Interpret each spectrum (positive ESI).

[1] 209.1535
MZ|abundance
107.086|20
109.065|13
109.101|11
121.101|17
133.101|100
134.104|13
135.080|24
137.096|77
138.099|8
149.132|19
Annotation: Composition C13H21O2+; not identified further. Estimated probability 1.00. tR 2.7 min.
Fragment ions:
m/z 149.132 C11H17+ loss of C2H4O2
m/z 137.096 C9H13O+ loss of C4H8O
m/z 135.080 C9H11O+ loss of C4H10O
m/z 121.101 C9H13+ loss of C4H8O2
m/z 109.101 C8H13+ loss of C5H8O2
m/z 109.065 C7H9O+ loss of C6H12O
m/z 107.086 C8H11+ loss of C5H10O2

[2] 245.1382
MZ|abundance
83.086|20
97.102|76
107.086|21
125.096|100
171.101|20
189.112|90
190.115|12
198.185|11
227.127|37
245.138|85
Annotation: Composition C12H21O5+; not identified further. Estimated probability 0.99. tR 2.7 min.
Fragment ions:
m/z 245.138 C12H21O5+ precursor
m/z 227.127 C12H19O4+ loss of H2O
m/z 189.112 C9H17O4+ loss of C3H4O
m/z 171.101 C9H15O3+ loss of C3H6O2
m/z 125.096 C8H13O+ loss of C4H8O4
m/z 107.086 C8H11+ loss of C4H10O5
m/z 97.102 C7H13+ loss of C5H8O5
m/z 83.086 C6H11+ loss of C6H10O5

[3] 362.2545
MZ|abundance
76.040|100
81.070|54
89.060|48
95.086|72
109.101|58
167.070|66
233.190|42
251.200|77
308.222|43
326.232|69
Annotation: C18H36NO6+; most likely C18H35NO6 as [M+H]+. No structure assigned. Estimated probability 0.94. tR 2.8 min.
Chance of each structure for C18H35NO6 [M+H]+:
0.16 O=C(O)CNC(=O)CCCCCCCC(O)C(O)CCCCCCO (in silico)
0.84 something else
Fragment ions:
m/z 326.232 C18H32NO4+ loss of 2 H2O
m/z 308.222 C18H30NO3+ loss of 3 H2O
m/z 251.200 C16H27O2+ loss of C2H9NO4
m/z 233.190 C16H25O+ loss of C2H11NO5
m/z 167.070 C9H11O3+ loss of C9H25NO3
m/z 109.101 C8H13+
m/z 95.086 C7H11+
m/z 89.060 C4H9O2+
m/z 81.070 C6H9+
m/z 76.040 C2H6NO2+

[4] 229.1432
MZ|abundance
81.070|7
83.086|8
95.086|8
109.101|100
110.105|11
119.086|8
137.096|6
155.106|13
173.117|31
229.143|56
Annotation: C12H21O4+; most likely C12H20O4 as [M+H]+. No structure assigned. Estimated probability 0.93. tR 2.9 min.
Fragment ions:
m/z 229.143 C12H21O4+ precursor
m/z 173.117 C9H17O3+ loss of C3H4O
m/z 155.106 C9H15O2+ loss of C3H6O2
m/z 137.096 C9H13O+ loss of C3H8O3
m/z 119.086 C9H11+ loss of C3H10O4
m/z 109.101 C8H13+ loss of C4H8O4
m/z 95.086 C7H11+ loss of C5H10O4
m/z 83.086 C6H11+ loss of C6H10O4
m/z 81.070 C6H9+ loss of C6H12O4

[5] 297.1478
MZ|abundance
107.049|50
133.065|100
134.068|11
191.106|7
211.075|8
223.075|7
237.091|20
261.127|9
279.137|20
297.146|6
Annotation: Composition C19H21O3+; not identified further. Estimated probability 1.00. tR 2.9 min.
Fragment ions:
m/z 297.146 C19H21O3+ precursor
m/z 279.137 C19H19O2+ loss of H2O
m/z 261.127 C19H17O+ loss of 2 H2O
m/z 237.091 C16H13O2+ loss of C3H8O
m/z 223.075 C15H11O2+ loss of C4H10O
m/z 211.075 C14H11O2+ loss of C5H10O
m/z 191.106 C12H15O2+ loss of C7H6O
m/z 133.065 C9H9O+ loss of C10H12O2
m/z 107.049 C7H7O+ loss of C12H14O2

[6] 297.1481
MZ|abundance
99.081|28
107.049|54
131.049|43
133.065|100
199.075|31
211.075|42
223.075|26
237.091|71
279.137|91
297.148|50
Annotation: Composition C19H21O3+; not identified further. Estimated probability 0.98. tR 3.0 min.
Fragment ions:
m/z 297.148 C19H21O3+ precursor
m/z 279.137 C19H19O2+ loss of H2O
m/z 237.091 C16H13O2+ loss of C3H8O
m/z 223.075 C15H11O2+ loss of C4H10O
m/z 211.075 C14H11O2+ loss of C5H10O
m/z 199.075 C13H11O2+ loss of C6H10O
m/z 133.065 C9H9O+ loss of C10H12O2
m/z 131.049 C9H7O+ loss of C10H14O2
m/z 107.049 C7H7O+ loss of C12H14O2
m/z 99.081 C6H11O+ loss of C13H10O2

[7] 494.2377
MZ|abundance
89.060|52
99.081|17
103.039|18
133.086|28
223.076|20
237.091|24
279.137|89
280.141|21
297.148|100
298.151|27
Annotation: C25H36NO9+; most likely C25H32O9 as [M+NH4]+. No structure assigned. Estimated probability 0.99. tR 3.0 min.
Fragment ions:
m/z 297.148 C19H21O3+ loss of C6H15NO6
m/z 237.091 C16H13O2+
m/z 223.076 C15H11O2+
m/z 103.039 C4H7O3+
m/z 99.081 C6H11O+
m/z 89.060 C4H9O2+

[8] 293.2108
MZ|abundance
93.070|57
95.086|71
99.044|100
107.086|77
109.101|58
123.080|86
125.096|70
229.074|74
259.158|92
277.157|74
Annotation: Composition C18H29O3+; not identified further. Estimated probability 0.98. tR 3.0 min.
Fragment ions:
m/z 125.096 C8H13O+ loss of C10H16O2
m/z 123.080 C8H11O+ loss of C10H18O2
m/z 109.101 C8H13+ loss of C10H16O3
m/z 107.086 C8H11+ loss of C10H18O3
m/z 99.044 C5H7O2+ loss of C13H22O
m/z 95.086 C7H11+ loss of C11H18O3
m/z 93.070 C7H9+

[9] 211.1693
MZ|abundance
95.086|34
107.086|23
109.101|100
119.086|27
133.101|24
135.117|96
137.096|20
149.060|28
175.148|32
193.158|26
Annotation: Composition C13H23O2+; not identified further. Estimated probability 1.00. tR 3.2 min.
Fragment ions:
m/z 193.158 C13H21O+ loss of H2O
m/z 175.148 C13H19+ loss of 2 H2O
m/z 137.096 C9H13O+ loss of C4H10O
m/z 135.117 C10H15+ loss of C3H8O2
m/z 109.101 C8H13+ loss of C5H10O2
m/z 107.086 C8H11+ loss of C5H12O2
m/z 95.086 C7H11+ loss of C6H12O2

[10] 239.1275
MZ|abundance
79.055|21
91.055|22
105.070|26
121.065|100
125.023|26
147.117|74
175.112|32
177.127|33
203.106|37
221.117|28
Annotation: Level 3: related to the [M+H]+ ion of Burrodin, C=C1C(=O)OC2CC(C)C3C(O)CC(=O)C3(C)CC12, with -C2H2 (-26.0157 Da). 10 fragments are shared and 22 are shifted. So [M+H]+ of C13H18O4. The link is tentative. tR 3.3 min.
Fragment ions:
m/z 221.117 C13H17O3+ loss of H2O
m/z 203.106 C13H15O2+ loss of 2 H2O
m/z 177.127 C12H17O+ loss of CH2O3
m/z 175.112 C12H15O+ loss of CH2O2 + H2O
m/z 147.117 C11H15+ loss of C2H4O4
m/z 121.065 C8H9O+ loss of C5H10O3
m/z 105.070 C8H9+ loss of C5H10O4
m/z 91.055 C7H7+ loss of C6H12O4
m/z 79.055 C6H7+ loss of C7H12O4

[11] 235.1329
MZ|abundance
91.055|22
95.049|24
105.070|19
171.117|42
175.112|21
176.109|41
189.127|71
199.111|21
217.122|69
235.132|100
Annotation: Composition C14H19O3+; not identified further. Estimated probability 1.00. tR 3.3 min.
Fragment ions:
m/z 235.132 C14H19O3+ precursor
m/z 217.122 C14H17O2+ loss of H2O
m/z 199.111 C14H15O+ loss of 2 H2O
m/z 189.127 C13H17O+ loss of CH2O2
m/z 175.112 C12H15O+ loss of C2H4O2
m/z 171.117 C13H15+ loss of CH2O2 + H2O
m/z 105.070 C8H9+ loss of C6H10O3
m/z 95.049 C6H7O+ loss of C8H12O2
m/z 91.055 C7H7+ loss of C7H12O3

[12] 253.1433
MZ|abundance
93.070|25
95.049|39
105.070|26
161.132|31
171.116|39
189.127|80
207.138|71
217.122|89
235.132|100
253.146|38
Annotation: C14H21O4+; most likely C14H20O4 as [M+H]+. No structure assigned. Estimated probability 0.92. tR 3.4 min.
Fragment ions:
m/z 253.146 C14H21O4+ precursor
m/z 235.132 C14H19O3+ loss of H2O
m/z 217.122 C14H17O2+ loss of 2 H2O
m/z 207.138 C13H19O2+ loss of CH2O2
m/z 189.127 C13H17O+ loss of CH2O2 + H2O
m/z 171.116 C13H15+ loss of CH6O4
m/z 161.132 C12H17+ loss of C2H4O4
m/z 105.070 C8H9+ loss of C6H12O4
m/z 95.049 C6H7O+ loss of C8H14O3
m/z 93.070 C7H9+ loss of C7H12O4

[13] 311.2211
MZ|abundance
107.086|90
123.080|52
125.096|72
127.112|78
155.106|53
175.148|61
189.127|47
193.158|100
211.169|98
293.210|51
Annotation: Composition C18H31O4+; not identified further. Estimated probability 1.00. tR 3.4 min.
Fragment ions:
m/z 293.210 C18H29O3+ loss of H2O
m/z 211.169 C13H23O2+ loss of C5H8O2
m/z 193.158 C13H21O+ loss of C5H10O3
m/z 175.148 C13H19+ loss of C5H12O4
m/z 155.106 C9H15O2+ loss of C9H16O2
m/z 127.112 C8H15O+ loss of C10H16O3
m/z 125.096 C8H13O+ loss of C10H18O3
m/z 123.080 C8H11O+ loss of C10H20O3
m/z 107.086 C8H11+

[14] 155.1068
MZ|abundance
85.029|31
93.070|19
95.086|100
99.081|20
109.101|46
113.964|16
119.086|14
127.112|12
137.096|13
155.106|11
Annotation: Composition C9H15O2+; not identified further. Estimated probability 1.00. tR 3.5 min.
Fragment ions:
m/z 155.106 C9H15O2+ precursor
m/z 137.096 C9H13O+ loss of H2O
m/z 127.112 C8H15O+ loss of CO
m/z 119.086 C9H11+ loss of 2 H2O
m/z 109.101 C8H13+ loss of CH2O2
m/z 99.081 C6H11O+ loss of C3H4O
m/z 95.086 C7H11+ loss of C2H4O2
m/z 93.070 C7H9+ loss of C2H6O2
m/z 85.029 C4H5O2+ loss of C5H10

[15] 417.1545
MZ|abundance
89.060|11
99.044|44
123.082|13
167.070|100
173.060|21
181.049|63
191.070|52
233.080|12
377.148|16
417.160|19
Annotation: Composition C22H25O8+; not identified further. Estimated probability 0.96. tR 3.5 min.
Fragment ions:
m/z 233.080 C13H13O4+ loss of C9H12O4
m/z 191.070 C11H11O3+
m/z 181.049 C9H9O4+
m/z 173.060 C11H9O2+
m/z 167.070 C9H11O3+
m/z 99.044 C5H7O2+
m/z 89.060 C4H9O2+

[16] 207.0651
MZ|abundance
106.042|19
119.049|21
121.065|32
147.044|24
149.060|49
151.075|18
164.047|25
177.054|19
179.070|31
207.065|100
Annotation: Composition C11H11O4+; not identified further. Estimated probability 1.00. tR 3.6 min.
Fragment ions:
m/z 207.065 C11H11O4+ precursor
m/z 179.070 C10H11O3+ loss of CO
m/z 177.054 C10H9O3+ loss of CH2O
m/z 164.047 C9H8O3+•
m/z 151.075 C9H11O2+ loss of C2O2
m/z 149.060 C9H9O2+ loss of C2H2O2
m/z 147.044 C9H7O2+ loss of C2H4O2
m/z 121.065 C8H9O+ loss of C3H2O3
m/z 119.049 C8H7O+ loss of C3H4O3
m/z 106.042 C7H6O+•

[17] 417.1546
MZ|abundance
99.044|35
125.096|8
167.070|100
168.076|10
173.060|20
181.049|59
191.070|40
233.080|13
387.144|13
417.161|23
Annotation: Composition C22H25O8+; not identified further. Estimated probability 0.96. tR 3.6 min.
Fragment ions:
m/z 387.144 C21H23O7+ loss of CH2O
m/z 233.080 C13H13O4+ loss of C9H12O4
m/z 191.070 C11H11O3+
m/z 181.049 C9H9O4+
m/z 173.060 C11H9O2+
m/z 167.070 C9H11O3+
m/z 125.096 C8H13O+
m/z 99.044 C5H7O2+

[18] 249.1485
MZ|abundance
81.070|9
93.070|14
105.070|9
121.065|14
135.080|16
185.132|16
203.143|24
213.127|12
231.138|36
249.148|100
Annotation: Composition C15H21O3+; not identified further. Class: Prenol lipids. Estimated probability 1.00. tR 3.6 min.
Fragment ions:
m/z 249.148 C15H21O3+ precursor
m/z 231.138 C15H19O2+ loss of H2O
m/z 213.127 C15H17O+ loss of 2 H2O
m/z 203.143 C14H19O+ loss of CH2O2
m/z 185.132 C14H17+ loss of CH2O2 + H2O
m/z 135.080 C9H11O+ loss of C6H10O2
m/z 121.065 C8H9O+ loss of C7H12O2
m/z 105.070 C8H9+ loss of C7H12O3
m/z 93.070 C7H9+ loss of C8H12O3
m/z 81.070 C6H9+ loss of C9H12O3

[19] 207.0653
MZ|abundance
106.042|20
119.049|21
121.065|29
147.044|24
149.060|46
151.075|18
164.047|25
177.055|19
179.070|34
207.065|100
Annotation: Composition C11H11O4+; not identified further. Estimated probability 1.00. tR 3.7 min.
Chance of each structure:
0.07 4-(hydroxymethyl)-5,7-dimethoxy-3H-2-benzofuran-1-one, COc1cc(OC)c2c(c1CO)COC2=O as [M+H-H2O]+
0.04 5,7-dimethoxy-1-benzofuran-2-carbaldehyde, COc1cc(OC)c2oc(C=O)cc2c1 as [M+H]+
0.89 something else
Fragment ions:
m/z 207.065 C11H11O4+ precursor
m/z 179.070 C10H11O3+ loss of CO
m/z 177.055 C10H9O3+ loss of CH2O
m/z 164.047 C9H8O3+•
m/z 151.075 C9H11O2+ loss of C2O2
m/z 149.060 C9H9O2+ loss of C2H2O2
m/z 147.044 C9H7O2+ loss of C2H4O2
m/z 121.065 C8H9O+ loss of C3H2O3
m/z 119.049 C8H7O+ loss of C3H4O3
m/z 106.042 C7H6O+•

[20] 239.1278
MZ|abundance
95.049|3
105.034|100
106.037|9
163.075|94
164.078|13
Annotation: C13H19O4+; most likely C13H18O4 as [M+H]+. No structure assigned. Class: Benzene and substituted derivatives. Estimated probability 0.97. tR 3.7 min.
Fragment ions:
m/z 163.075 C10H11O2+ loss of C3H8O2
m/z 105.034 C7H5O+ loss of C6H14O3

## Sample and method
Listed for the study as a whole: Homo sapiens, environmental samples
Mass spectrometer: Orbitrap (Q-Exactive)
Preparation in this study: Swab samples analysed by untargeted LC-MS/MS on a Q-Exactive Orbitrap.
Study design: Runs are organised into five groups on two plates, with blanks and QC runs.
This injection: material: swab
Repository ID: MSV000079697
